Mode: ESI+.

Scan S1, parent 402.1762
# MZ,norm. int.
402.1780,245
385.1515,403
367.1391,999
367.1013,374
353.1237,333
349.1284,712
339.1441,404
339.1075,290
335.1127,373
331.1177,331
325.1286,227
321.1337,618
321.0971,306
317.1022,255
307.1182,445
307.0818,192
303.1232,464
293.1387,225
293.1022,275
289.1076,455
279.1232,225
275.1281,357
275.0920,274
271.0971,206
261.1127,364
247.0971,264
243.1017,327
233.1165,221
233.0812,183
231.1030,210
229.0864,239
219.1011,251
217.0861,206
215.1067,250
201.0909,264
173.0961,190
C18H28NO9+; most likely C18H24O9 as [M+NH4]+. No structure assigned. (p = 0.96). Retention 259 s.
Peak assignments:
- 402.1780 = precursor
- 385.1515 = C18H25O9+ (NH3 lost)
- 367.1391 = C18H23O8+ (H2O + NH3 lost)
- 353.1237 = C17H21O8+ (CH7NO lost)
- 349.1284 = C18H21O7+ (2 H2O + NH3 lost)
- 339.1441 = C17H23O7+ (CH5NO2 lost)
- 339.1075 = C16H19O8+ (C2H9NO lost)
- 335.1127 = C17H19O7+ (CH9NO2 lost)
- 331.1177 = C18H19O6+ (H9NO3 lost)
- 325.1286 = C16H21O7+ (C2H7NO2 lost)
- 321.1337 = C17H21O6+ (CH7NO3 lost)
- 321.0971 = C16H17O7+ (C2H11NO2 lost)
- 317.1022 = C17H17O6+ (CH11NO3 lost)
- 307.1182 = C16H19O6+ (C2H9NO3 lost)
- 307.0818 = C15H15O7+ (C3H13NO2 lost)
- 303.1232 = C17H19O5+ (CH9NO4 lost)
- 293.1387 = C16H21O5+
- 293.1022 = C15H17O6+
- 289.1076 = C16H17O5+
- 279.1232 = C15H19O5+
- 275.1281 = C16H19O4+
- 275.0920 = C15H15O5+
- 271.0971 = C16H15O4+
- 261.1127 = C15H17O4+
- 243.1017 = C15H15O3+
- 217.0861 = C13H13O3+
- 215.1067 = C14H15O2+
- 201.0909 = C13H13O2+
- 173.0961 = C12H13O+

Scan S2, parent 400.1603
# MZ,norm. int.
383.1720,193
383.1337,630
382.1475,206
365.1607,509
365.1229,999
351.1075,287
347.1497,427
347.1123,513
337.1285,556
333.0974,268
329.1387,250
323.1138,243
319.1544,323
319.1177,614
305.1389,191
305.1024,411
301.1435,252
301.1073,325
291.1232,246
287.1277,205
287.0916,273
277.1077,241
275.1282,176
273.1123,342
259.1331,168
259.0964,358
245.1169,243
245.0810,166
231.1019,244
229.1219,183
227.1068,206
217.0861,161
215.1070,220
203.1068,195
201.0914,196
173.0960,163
The ion is C18H26NO9+. (p = 1.00). Retention 259 s.
Peak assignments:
- 383.1337 = C18H23O9+ (NH3 lost)
- 365.1229 = C18H21O8+ (H2O + NH3 lost)
- 351.1075 = C17H19O8+ (CH7NO lost)
- 337.1285 = C17H21O7+ (CH5NO2 lost)
- 333.0974 = C17H17O7+ (CH9NO2 lost)
- 323.1138 = C16H19O7+ (C2H7NO2 lost)
- 319.1177 = C17H19O6+ (CH7NO3 lost)
- 305.1389 = C17H21O5+ (CH5NO4 lost)
- 305.1024 = C16H17O6+ (C2H9NO3 lost)
- 301.1073 = C17H17O5+ (CH9NO4 lost)
- 291.1232 = C16H19O5+
- 287.1277 = C17H19O4+
- 287.0916 = C16H15O5+
- 277.1077 = C15H17O5+
- 275.1282 = C16H19O4+
- 273.1123 = C16H17O4+
- 259.1331 = C16H19O3+
- 259.0964 = C15H15O4+
- 231.1019 = C14H15O3+
- 227.1068 = C15H15O2+
- 217.0861 = C13H13O3+
- 215.1070 = C14H15O2+
- 203.1068 = C13H15O2+
- 201.0914 = C13H13O2+
- 173.0960 = C12H13O+

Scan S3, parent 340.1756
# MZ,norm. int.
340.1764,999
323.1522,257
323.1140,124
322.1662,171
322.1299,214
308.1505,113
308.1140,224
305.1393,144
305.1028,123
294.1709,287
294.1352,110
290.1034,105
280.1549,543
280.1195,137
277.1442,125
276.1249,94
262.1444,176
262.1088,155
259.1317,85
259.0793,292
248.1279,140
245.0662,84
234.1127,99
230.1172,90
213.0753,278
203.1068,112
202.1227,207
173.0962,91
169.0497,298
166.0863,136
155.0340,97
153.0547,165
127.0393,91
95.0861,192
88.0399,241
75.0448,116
The ion is C17H26NO6+. (p = 0.98). Retention 260 s.
Peak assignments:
- 340.1764 = precursor
- 322.1662 = C17H24NO5+ (H2O lost)
- 308.1505 = C16H22NO5+ (CH4O lost)
- 305.1393 = C17H21O5+ (H2O + NH3 lost)
- 294.1709 = C16H24NO4+ (CH2O2 lost)
- 294.1352 = C15H20NO5+ (C2H6O lost)
- 280.1549 = C15H22NO4+ (C2H4O2 lost)
- 280.1195 = C14H18NO5+ (C3H8O lost)
- 277.1442 = C16H21O4+ (CH5NO2 lost)
- 262.1444 = C15H20NO3+ (C2H6O3 lost)
- 262.1088 = C14H16NO4+ (C3H10O2 lost)
- 248.1279 = C14H18NO3+ (C3H8O3 lost)
- 234.1127 = C13H16NO3+
- 203.1068 = C13H15O2+
- 202.1227 = C13H16NO+
- 173.0962 = C12H13O+
- 169.0497 = C8H9O4+
- 166.0863 = C9H12NO2+
- 155.0340 = C7H7O4+
- 153.0547 = C8H9O3+
- 127.0393 = C6H7O3+
- 95.0861 = C7H11+
- 88.0399 = C3H6NO2+
- 75.0448 = C3H7O2+

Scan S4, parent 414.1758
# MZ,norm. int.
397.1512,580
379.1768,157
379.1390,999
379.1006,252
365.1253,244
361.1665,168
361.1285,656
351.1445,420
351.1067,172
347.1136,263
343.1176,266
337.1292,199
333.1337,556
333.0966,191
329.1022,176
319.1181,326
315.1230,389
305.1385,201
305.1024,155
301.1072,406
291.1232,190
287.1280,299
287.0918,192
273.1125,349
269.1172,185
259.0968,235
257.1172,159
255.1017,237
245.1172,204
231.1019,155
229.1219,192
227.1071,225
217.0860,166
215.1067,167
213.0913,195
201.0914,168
C19H28NO9+; most likely C19H24O9 as [M+NH4]+. No structure assigned. (p = 0.98). Retention 258 s.
Peak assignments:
- 397.1512 = C19H25O9+ (NH3 lost)
- 379.1390 = C19H23O8+ (H2O + NH3 lost)
- 365.1253 = C18H21O8+ (CH7NO lost)
- 361.1285 = C19H21O7+ (2 H2O + NH3 lost)
- 351.1445 = C18H23O7+ (CH5NO2 lost)
- 347.1136 = C18H19O7+ (CH9NO2 lost)
- 343.1176 = C19H19O6+ (H9NO3 lost)
- 337.1292 = C17H21O7+ (C2H7NO2 lost)
- 333.1337 = C18H21O6+ (CH7NO3 lost)
- 329.1022 = C18H17O6+ (CH11NO3 lost)
- 319.1181 = C17H19O6+ (C2H9NO3 lost)
- 315.1230 = C18H19O5+ (CH9NO4 lost)
- 305.1385 = C17H21O5+
- 305.1024 = C16H17O6+
- 301.1072 = C17H17O5+
- 291.1232 = C16H19O5+
- 287.1280 = C17H19O4+
- 287.0918 = C16H15O5+
- 273.1125 = C16H17O4+
- 269.1172 = C17H17O3+
- 257.1172 = C16H17O3+
- 255.1017 = C16H15O3+
- 245.1172 = C15H17O3+
- 231.1019 = C14H15O3+
- 227.1071 = C15H15O2+
- 217.0860 = C13H13O3+
- 215.1067 = C14H15O2+
- 213.0913 = C14H13O2+
- 201.0914 = C13H13O2+

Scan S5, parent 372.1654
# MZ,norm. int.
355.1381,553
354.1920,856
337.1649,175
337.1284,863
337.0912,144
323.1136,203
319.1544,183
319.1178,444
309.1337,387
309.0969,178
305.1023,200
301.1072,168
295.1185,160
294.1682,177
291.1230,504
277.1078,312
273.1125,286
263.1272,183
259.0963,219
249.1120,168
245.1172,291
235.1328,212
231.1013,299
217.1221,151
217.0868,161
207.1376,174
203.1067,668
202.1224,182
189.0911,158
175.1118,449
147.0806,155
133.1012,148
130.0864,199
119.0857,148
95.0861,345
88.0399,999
The ion is C17H26NO8+. (p = 0.99). Retention 260 s.
Peak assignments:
- 337.1284 = C17H21O7+ (H2O + NH3 lost)
- 323.1136 = C16H19O7+ (CH7NO lost)
- 319.1178 = C17H19O6+ (2 H2O + NH3 lost)
- 309.1337 = C16H21O6+ (CH5NO2 lost)
- 309.0969 = C15H17O7+ (C2H9NO lost)
- 305.1023 = C16H17O6+ (CH9NO2 lost)
- 301.1072 = C17H17O5+ (H9NO3 lost)
- 295.1185 = C15H19O6+ (C2H7NO2 lost)
- 291.1230 = C16H19O5+ (CH7NO3 lost)
- 277.1078 = C15H17O5+ (C2H9NO3 lost)
- 273.1125 = C16H17O4+ (CH9NO4 lost)
- 249.1120 = C14H17O4+
- 245.1172 = C15H17O3+
- 235.1328 = C14H19O3+
- 231.1013 = C14H15O3+
- 217.1221 = C14H17O2+
- 207.1376 = C13H19O2+
- 203.1067 = C13H15O2+
- 202.1224 = C13H16NO+
- 189.0911 = C12H13O2+
- 175.1118 = C12H15O+
- 147.0806 = C10H11O+
- 133.1012 = C10H13+
- 119.0857 = C9H11+
- 95.0861 = C7H11+

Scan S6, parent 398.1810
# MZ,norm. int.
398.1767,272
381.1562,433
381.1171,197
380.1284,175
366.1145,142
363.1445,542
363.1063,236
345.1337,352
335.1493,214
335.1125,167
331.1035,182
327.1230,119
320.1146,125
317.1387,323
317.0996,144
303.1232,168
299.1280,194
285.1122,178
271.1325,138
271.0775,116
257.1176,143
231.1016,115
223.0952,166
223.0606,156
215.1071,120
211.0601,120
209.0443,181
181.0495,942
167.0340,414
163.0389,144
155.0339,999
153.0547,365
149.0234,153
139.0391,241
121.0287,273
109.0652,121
C19H28NO8+; most likely C19H24O8 as [M+NH4]+. No structure assigned. (p = 0.97). Retention 259 s.
Peak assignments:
- 381.1562 = C19H25O8+ (NH3 lost)
- 363.1445 = C19H23O7+ (H2O + NH3 lost)
- 345.1337 = C19H21O6+ (2 H2O + NH3 lost)
- 335.1493 = C18H23O6+ (CH5NO2 lost)
- 335.1125 = C17H19O7+ (C2H9NO lost)
- 327.1230 = C19H19O5+ (H9NO3 lost)
- 320.1146 = C16H18NO6+ (C3H10O2 lost)
- 317.1387 = C18H21O5+ (CH7NO3 lost)
- 303.1232 = C17H19O5+ (C2H9NO3 lost)
- 299.1280 = C18H19O4+ (CH9NO4 lost)
- 285.1122 = C17H17O4+
- 257.1176 = C16H17O3+
- 231.1016 = C14H15O3+
- 223.0606 = C11H11O5+
- 215.1071 = C14H15O2+
- 211.0601 = C10H11O5+
- 209.0443 = C10H9O5+
- 181.0495 = C9H9O4+
- 167.0340 = C8H7O4+
- 163.0389 = C9H7O3+
- 155.0339 = C7H7O4+
- 153.0547 = C8H9O3+
- 149.0234 = C8H5O3+
- 139.0391 = C7H7O3+
- 121.0287 = C7H5O2+
- 109.0652 = C7H9O+

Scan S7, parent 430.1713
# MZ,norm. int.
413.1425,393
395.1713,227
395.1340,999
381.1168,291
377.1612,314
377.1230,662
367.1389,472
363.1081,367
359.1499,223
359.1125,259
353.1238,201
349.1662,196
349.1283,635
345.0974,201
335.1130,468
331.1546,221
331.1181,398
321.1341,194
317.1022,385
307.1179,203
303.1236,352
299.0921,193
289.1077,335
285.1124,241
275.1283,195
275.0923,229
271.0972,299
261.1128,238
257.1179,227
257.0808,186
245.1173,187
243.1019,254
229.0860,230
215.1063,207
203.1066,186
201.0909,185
C19H28NO10+; most likely C19H24O10 as [M+NH4]+. No structure assigned. (p = 0.98). Retention 258 s.
Peak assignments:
- 395.1340 = C19H23O9+ (H2O + NH3 lost)
- 377.1230 = C19H21O8+ (2 H2O + NH3 lost)
- 367.1389 = C18H23O8+ (CH5NO2 lost)
- 363.1081 = C18H19O8+ (CH9NO2 lost)
- 359.1125 = C19H19O7+ (H9NO3 lost)
- 353.1238 = C17H21O8+ (C2H7NO2 lost)
- 349.1283 = C18H21O7+ (CH7NO3 lost)
- 345.0974 = C18H17O7+ (CH11NO3 lost)
- 335.1130 = C17H19O7+ (C2H9NO3 lost)
- 331.1181 = C18H19O6+ (CH9NO4 lost)
- 321.1341 = C17H21O6+
- 317.1022 = C17H17O6+
- 307.1179 = C16H19O6+
- 303.1236 = C17H19O5+
- 299.0921 = C17H15O5+
- 289.1077 = C16H17O5+
- 285.1124 = C17H17O4+
- 275.1283 = C16H19O4+
- 271.0972 = C16H15O4+
- 261.1128 = C15H17O4+
- 257.1179 = C16H17O3+
- 245.1173 = C15H17O3+
- 229.0860 = C14H13O3+
- 203.1066 = C13H15O2+
- 201.0909 = C13H13O2+

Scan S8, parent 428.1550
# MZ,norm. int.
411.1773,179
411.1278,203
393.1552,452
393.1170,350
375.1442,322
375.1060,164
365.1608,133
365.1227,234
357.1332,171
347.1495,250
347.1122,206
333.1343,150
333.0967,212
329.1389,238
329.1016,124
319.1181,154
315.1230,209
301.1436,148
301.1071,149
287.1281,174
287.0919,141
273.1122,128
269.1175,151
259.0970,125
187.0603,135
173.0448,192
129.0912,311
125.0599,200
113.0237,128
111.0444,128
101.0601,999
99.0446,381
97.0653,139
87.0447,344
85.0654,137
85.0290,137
C19H26NO10+; most likely C19H22O10 as [M+NH4]+. No structure assigned. (p = 0.90). Retention 261 s.
Peak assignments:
- 333.1343 = C18H21O6+ (CH5NO4 lost)
- 333.0967 = C17H17O7+ (C2H9NO3 lost)
- 319.1181 = C17H19O6+
- 315.1230 = C18H19O5+
- 301.1436 = C18H21O4+
- 301.1071 = C17H17O5+
- 287.1281 = C17H19O4+
- 287.0919 = C16H15O5+
- 273.1122 = C16H17O4+
- 269.1175 = C17H17O3+
- 259.0970 = C15H15O4+
- 187.0603 = C8H11O5+
- 173.0448 = C7H9O5+
- 129.0912 = C7H13O2+
- 125.0599 = C7H9O2+
- 113.0237 = C5H5O3+
- 111.0444 = C6H7O2+
- 101.0601 = C5H9O2+
- 99.0446 = C5H7O2+
- 97.0653 = C6H9O+
- 87.0447 = C4H7O2+
- 85.0654 = C5H9O+
- 85.0290 = C4H5O2+

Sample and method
Source given for the study: environmental samples
Instrument: Q Exactive
Preparation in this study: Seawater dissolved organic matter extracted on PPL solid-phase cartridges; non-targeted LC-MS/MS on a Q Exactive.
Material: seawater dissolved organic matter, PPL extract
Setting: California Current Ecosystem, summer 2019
Extract: PPL solid-phase extraction
Data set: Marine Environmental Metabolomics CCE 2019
